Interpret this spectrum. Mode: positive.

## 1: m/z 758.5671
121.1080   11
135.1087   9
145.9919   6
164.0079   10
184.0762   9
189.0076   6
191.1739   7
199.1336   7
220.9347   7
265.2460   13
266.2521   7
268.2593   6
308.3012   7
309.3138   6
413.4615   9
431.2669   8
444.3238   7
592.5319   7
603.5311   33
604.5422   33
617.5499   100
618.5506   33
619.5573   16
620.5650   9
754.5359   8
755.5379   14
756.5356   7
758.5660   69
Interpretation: Ion formula C42H81NO8P+; adduct and structure open. Observed at 10.3 min.

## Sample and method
Source: Cyanobacteria
Mass spectrometer: maXis
Preparation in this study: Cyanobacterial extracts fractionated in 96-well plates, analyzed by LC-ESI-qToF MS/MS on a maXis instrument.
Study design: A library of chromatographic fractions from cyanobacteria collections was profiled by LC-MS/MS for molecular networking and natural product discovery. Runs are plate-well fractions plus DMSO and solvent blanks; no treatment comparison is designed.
This injection: method: LC-ESI-qToF MS/MS, maXis
Dataset: Cyanobacteria
